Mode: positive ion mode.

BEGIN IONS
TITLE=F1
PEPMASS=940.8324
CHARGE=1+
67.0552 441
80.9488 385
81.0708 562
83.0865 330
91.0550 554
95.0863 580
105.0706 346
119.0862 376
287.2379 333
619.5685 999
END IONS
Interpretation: Level 3: TG 57:5 | C60H106O6 | [M+NH4]+. It comes off at 16.9 min.
Fragment ions: m/z 67.0552 C5H7+; m/z 81.0708 C6H9+; m/z 83.0865 C6H11+; m/z 91.0550 C7H7+; m/z 95.0863 C7H11+; m/z 105.0706 C8H9+; m/z 119.0862 C9H11+; m/z 287.2379 C20H31O+; m/z 619.5685 C40H75O4+

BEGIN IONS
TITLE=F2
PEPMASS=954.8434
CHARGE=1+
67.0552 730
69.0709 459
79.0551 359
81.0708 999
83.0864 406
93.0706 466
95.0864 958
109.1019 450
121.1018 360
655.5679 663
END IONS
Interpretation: C61H112NO6+; most likely C61H108O6 as [M+NH4]+. No structure assigned. It comes off at 16.9 min.
Fragment ions: m/z 67.0552 C5H7+; m/z 69.0709 C5H9+; m/z 79.0551 C6H7+; m/z 81.0708 C6H9+; m/z 83.0864 C6H11+; m/z 93.0706 C7H9+; m/z 95.0864 C7H11+; m/z 109.1019 C8H13+; m/z 121.1018 C9H13+; m/z 655.5679 C43H75O4+

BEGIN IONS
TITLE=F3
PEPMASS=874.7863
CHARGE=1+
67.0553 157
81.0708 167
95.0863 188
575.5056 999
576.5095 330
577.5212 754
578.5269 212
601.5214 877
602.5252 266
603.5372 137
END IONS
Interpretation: triacylglycerol; TG 52:3; C55H100O6; [M+NH4]+. Only the total of carbons and double bonds is known. It comes off at 17.7 min.
Fragment ions: m/z 67.0553 C5H7+; m/z 81.0708 C6H9+; m/z 95.0863 C7H11+; m/z 575.5056 C37H67O4+; m/z 577.5212 C37H69O4+; m/z 601.5214 C39H69O4+; m/z 603.5372 C39H71O4+

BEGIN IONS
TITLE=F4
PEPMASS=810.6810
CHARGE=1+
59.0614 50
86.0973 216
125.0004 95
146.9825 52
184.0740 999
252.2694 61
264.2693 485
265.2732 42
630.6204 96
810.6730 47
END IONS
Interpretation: [M+H]+ of HexCer 18:1;O2/24:1, C48H91NO8 (rule-based lipid annotation). It comes off at 14.4 min.
Fragment ions: m/z 252.2694 C17H34N+; m/z 264.2693 C18H34N+; m/z 630.6204 C42H80NO2+

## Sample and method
Source: Homo sapiens
Instrument: Q-Exactive
Preparation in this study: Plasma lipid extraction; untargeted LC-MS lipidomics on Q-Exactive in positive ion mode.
Method: positive mode LC-MS, Q-Exactive
Material: plasma
Clinical group: normal control
Project: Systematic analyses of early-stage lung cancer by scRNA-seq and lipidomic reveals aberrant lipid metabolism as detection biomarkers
